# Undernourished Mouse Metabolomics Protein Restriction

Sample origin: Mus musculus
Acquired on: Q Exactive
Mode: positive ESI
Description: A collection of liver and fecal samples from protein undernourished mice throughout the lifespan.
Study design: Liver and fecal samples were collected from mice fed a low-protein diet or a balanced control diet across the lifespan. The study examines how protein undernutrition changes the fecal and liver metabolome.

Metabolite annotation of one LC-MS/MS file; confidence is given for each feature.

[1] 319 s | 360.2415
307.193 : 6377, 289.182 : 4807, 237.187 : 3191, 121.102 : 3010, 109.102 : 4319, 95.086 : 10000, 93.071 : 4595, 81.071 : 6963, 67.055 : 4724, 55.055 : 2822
Ion formula C18H34NO6+; adduct and structure open.
Annotated peaks: 55.055 = C4H7+ | 67.055 = C5H7+ | 81.071 = C6H9+ | 93.071 = C7H9+ | 95.086 = C7H11+ | 109.102 = C8H13+ | 121.102 = C9H13+ | 237.187 = C15H25O2+ | 289.182 = C18H25O3+ | 307.193 = C18H27O4+

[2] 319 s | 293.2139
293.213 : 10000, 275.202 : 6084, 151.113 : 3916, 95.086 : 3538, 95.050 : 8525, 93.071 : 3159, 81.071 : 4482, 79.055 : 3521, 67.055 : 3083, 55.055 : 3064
Ion formula C18H29O3+; adduct and structure open.
Annotated peaks: 55.055 = C4H7+ | 67.055 = C5H7+ | 79.055 = C6H7+ | 81.071 = C6H9+ | 93.071 = C7H9+ | 95.050 = C6H7O+ | 95.086 = C7H11+ | 151.113 = C10H15O+ | 275.202 = C18H27O2+ | 293.213 = C18H29O3+ (precursor)

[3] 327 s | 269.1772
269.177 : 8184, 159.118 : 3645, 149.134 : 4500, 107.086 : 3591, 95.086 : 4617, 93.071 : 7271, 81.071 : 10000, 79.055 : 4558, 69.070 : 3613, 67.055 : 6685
Ion formula C15H25O4+; adduct and structure open.
Annotated peaks: 67.055 = C5H7+ | 69.070 = C5H9+ | 79.055 = C6H7+ | 81.071 = C6H9+ | 93.071 = C7H9+ | 95.086 = C7H11+ | 107.086 = C8H11+ | 149.134 = C11H17+ | 159.118 = C12H15+ | 269.177 = C15H25O4+ (precursor)

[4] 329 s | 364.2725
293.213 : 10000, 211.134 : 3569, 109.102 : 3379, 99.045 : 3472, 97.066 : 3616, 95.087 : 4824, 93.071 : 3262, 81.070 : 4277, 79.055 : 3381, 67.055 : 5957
Ion C18H38NO6+, likely [M+NH4]+ of C18H34O6; structure open.
Annotated peaks: 67.055 = C5H7+ | 79.055 = C6H7+ | 81.070 = C6H9+ | 93.071 = C7H9+ | 95.087 = C7H11+ | 97.066 = C6H9O+ | 99.045 = C5H7O2+ | 109.102 = C8H13+ | 293.213 = C18H29O3+

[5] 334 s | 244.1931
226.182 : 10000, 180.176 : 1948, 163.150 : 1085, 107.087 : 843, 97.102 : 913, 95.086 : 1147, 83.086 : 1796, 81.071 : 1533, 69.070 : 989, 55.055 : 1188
Tentative composition C13H26NO3+. Another ion of the same compound would help confirm this.
Annotated peaks: 55.055 = C4H7+ | 69.070 = C5H9+ | 81.071 = C6H9+ | 83.086 = C6H11+ | 95.086 = C7H11+ | 97.102 = C7H13+ | 107.087 = C8H11+ | 163.150 = C12H19+ | 180.176 = C12H22N+ | 226.182 = C13H24NO2+

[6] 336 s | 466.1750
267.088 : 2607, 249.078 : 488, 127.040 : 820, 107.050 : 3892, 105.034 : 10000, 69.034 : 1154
Ion C22H28NO10+, likely [M+NH4]+ of C22H24O10; structure open.
Annotated peaks: 69.034 = C4H5O+ | 105.034 = C7H5O+ | 107.050 = C7H7O+ | 127.040 = C6H7O3+ | 249.078 = C13H13O5+ | 267.088 = C13H15O6+

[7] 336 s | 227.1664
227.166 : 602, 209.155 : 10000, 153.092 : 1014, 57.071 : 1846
Ion formula C13H23O3+; adduct and structure open.
Annotated peaks: 57.071 = C4H9+ | 153.092 = C9H13O2+ | 209.155 = C13H21O2+ | 227.166 = C13H23O3+ (precursor)

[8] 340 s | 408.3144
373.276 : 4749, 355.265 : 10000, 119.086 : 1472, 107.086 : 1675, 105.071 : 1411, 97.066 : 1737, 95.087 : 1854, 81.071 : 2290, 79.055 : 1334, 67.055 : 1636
Ion formula C24H42NO4+; adduct and structure open.
Annotated peaks: 67.055 = C5H7+ | 79.055 = C6H7+ | 81.071 = C6H9+ | 95.087 = C7H11+ | 97.066 = C6H9O+ | 105.071 = C8H9+ | 107.086 = C8H11+ | 119.086 = C9H11+ | 355.265 = C24H35O2+ | 373.276 = C24H37O3+
Chance of each structure for C24H38O4 [M+NH4]+: Apocholic acid, CC(CCC(=O)O)C1CCC2=C3CCC4CC(O)CCC4(C)C3CC(O)C21C (0.37) | 7alpha-hydroxy-3-oxo-5beta-cholan-24-oate, CC(CCC(=O)O)C1CCC2C3C(O)CC4CC(=O)CCC4(C)C3CCC12C (0.07) | not listed (0.56)

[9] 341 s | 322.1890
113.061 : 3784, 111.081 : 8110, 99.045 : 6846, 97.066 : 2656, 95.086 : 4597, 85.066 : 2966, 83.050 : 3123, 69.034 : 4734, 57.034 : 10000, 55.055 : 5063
Ion C14H28NO7+, likely [M+NH4]+ of C14H24O7; structure open.
Annotated peaks: 55.055 = C4H7+ | 57.034 = C3H5O+ | 69.034 = C4H5O+ | 83.050 = C5H7O+ | 85.066 = C5H9O+ | 95.086 = C7H11+ | 97.066 = C6H9O+ | 99.045 = C5H7O2+ | 111.081 = C7H11O+ | 113.061 = C6H9O2+
Chance of each structure for C14H24O7 [M+NH4]+: OCC(COCC1CO1)(COCC1CO1)COCC1CO1 (0.07) | 1,2,4-tris(oxiran-2-ylmethoxy)pentan-3-ol, CC(OCC1CO1)C(O)C(COCC1CO1)OCC1CO1 (0.03) | not listed (0.90)

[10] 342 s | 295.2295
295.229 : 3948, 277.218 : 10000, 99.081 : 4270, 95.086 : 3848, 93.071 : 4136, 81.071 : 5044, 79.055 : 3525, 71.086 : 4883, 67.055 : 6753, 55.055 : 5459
Tentative composition C18H31O3+.
Annotated peaks: 55.055 = C4H7+ | 67.055 = C5H7+ | 71.086 = C5H11+ | 79.055 = C6H7+ | 81.071 = C6H9+ | 93.071 = C7H9+ | 95.086 = C7H11+ | 99.081 = C6H11O+ | 277.218 = C18H29O2+ | 295.229 = C18H31O3+ (precursor)

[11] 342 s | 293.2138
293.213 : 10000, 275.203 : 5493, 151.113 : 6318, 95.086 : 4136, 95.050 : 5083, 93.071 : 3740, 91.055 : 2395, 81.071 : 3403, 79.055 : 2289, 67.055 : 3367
Ion formula C18H29O3+; adduct and structure open.
Annotated peaks: 67.055 = C5H7+ | 79.055 = C6H7+ | 81.071 = C6H9+ | 91.055 = C7H7+ | 93.071 = C7H9+ | 95.050 = C6H7O+ | 95.086 = C7H11+ | 151.113 = C10H15O+ | 275.203 = C18H27O2+ | 293.213 = C18H29O3+ (precursor)

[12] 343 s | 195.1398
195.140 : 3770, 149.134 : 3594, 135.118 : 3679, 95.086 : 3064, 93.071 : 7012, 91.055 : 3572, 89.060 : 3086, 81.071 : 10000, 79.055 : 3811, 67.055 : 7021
Ion formula C12H19O2+; adduct and structure open.
Annotated peaks: 67.055 = C5H7+ | 79.055 = C6H7+ | 81.071 = C6H9+ | 91.055 = C7H7+ | 93.071 = C7H9+ | 95.086 = C7H11+ | 135.118 = C10H15+ | 149.134 = C11H17+ | 195.140 = C12H19O2+ (precursor)

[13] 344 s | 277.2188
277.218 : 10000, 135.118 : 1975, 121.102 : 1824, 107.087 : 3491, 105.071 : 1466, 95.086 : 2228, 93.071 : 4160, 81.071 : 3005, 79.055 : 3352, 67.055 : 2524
Tentative composition C18H29O2+.
Annotated peaks: 67.055 = C5H7+ | 79.055 = C6H7+ | 81.071 = C6H9+ | 93.071 = C7H9+ | 95.086 = C7H11+ | 105.071 = C8H9+ | 107.087 = C8H11+ | 121.102 = C9H13+ | 135.118 = C10H15+ | 277.218 = C18H29O2+ (precursor)

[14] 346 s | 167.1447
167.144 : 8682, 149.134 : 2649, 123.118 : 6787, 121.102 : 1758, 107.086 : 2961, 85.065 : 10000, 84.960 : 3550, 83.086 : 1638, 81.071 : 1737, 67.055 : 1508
Ion formula C11H19O+; adduct and structure open.
Annotated peaks: 67.055 = C5H7+ | 81.071 = C6H9+ | 83.086 = C6H11+ | 85.065 = C5H9O+ | 107.086 = C8H11+ | 121.102 = C9H13+ | 123.118 = C9H15+ | 149.134 = C11H17+ | 167.144 = C11H19O+ (precursor)

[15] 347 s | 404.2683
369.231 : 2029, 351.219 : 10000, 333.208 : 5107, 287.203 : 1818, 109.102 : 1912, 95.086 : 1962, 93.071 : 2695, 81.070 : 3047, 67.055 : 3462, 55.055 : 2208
Tentative composition C20H38NO7+. Another ion of the same compound would help confirm this.
Annotated peaks: 55.055 = C4H7+ | 67.055 = C5H7+ | 81.070 = C6H9+ | 93.071 = C7H9+ | 95.086 = C7H11+ | 109.102 = C8H13+ | 287.203 = C19H27O2+ | 333.208 = C20H29O4+ | 351.219 = C20H31O5+ | 369.231 = C20H33O6+

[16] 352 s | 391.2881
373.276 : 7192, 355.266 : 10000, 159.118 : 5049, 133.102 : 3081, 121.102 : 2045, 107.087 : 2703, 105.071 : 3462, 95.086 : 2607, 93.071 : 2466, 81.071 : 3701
Level 2: cholic acid | C24H40O5 | [M+H-H2O]+ | CC(CCC(=O)O)C1CCC2C3C(O)CC4CC(O)CCC4(C)C3CC(O)C12C.
Annotated peaks: 81.071 = C6H9+ | 93.071 = C7H9+ | 95.086 = C7H11+ | 105.071 = C8H9+ | 107.087 = C8H11+ | 121.102 = C9H13+ | 133.102 = C10H13+ | 159.118 = C12H15+ | 355.266 = C24H35O2+ | 373.276 = C24H37O3+

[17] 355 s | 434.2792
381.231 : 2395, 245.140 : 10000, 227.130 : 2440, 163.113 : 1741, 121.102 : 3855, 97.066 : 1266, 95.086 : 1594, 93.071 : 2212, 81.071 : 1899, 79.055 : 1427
Ion C21H40NO8+, likely [M+NH4]+ of C21H36O8; structure open.
Annotated peaks: 79.055 = C6H7+ | 81.071 = C6H9+ | 93.071 = C7H9+ | 95.086 = C7H11+ | 97.066 = C6H9O+ | 121.102 = C9H13+ | 163.113 = C11H15O+ | 227.130 = C12H19O4+ | 245.140 = C12H21O5+ | 381.231 = C21H33O6+

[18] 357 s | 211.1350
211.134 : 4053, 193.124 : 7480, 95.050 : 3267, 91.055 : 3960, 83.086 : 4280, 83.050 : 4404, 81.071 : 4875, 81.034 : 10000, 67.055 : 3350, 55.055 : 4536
Ion formula C12H19O3+; adduct and structure open.
Annotated peaks: 55.055 = C4H7+ | 67.055 = C5H7+ | 81.034 = C5H5O+ | 81.071 = C6H9+ | 83.050 = C5H7O+ | 83.086 = C6H11+ | 91.055 = C7H7+ | 95.050 = C6H7O+ | 193.124 = C12H17O2+ | 211.134 = C12H19O3+ (precursor)

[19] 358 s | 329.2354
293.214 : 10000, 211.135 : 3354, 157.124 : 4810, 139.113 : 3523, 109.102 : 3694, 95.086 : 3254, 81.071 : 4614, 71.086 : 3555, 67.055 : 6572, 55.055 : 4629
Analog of FA 18:2;O; mass difference +31.9898, +O2. Ion C18H33O5+, neutral C18H32O5. The formula is firmer than the structure.
Annotated peaks: 55.055 = C4H7+ | 67.055 = C5H7+ | 71.086 = C5H11+ | 81.071 = C6H9+ | 95.086 = C7H11+ | 109.102 = C8H13+ | 139.113 = C9H15O+ | 293.214 = C18H29O3+

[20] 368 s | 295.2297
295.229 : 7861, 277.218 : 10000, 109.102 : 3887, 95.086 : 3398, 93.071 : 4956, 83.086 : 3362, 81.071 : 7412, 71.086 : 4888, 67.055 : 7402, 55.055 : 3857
Ion formula C18H31O3+; adduct and structure open.
Annotated peaks: 55.055 = C4H7+ | 67.055 = C5H7+ | 71.086 = C5H11+ | 81.071 = C6H9+ | 83.086 = C6H11+ | 93.071 = C7H9+ | 95.086 = C7H11+ | 109.102 = C8H13+ | 277.218 = C18H29O2+ | 295.229 = C18H31O3+ (precursor)
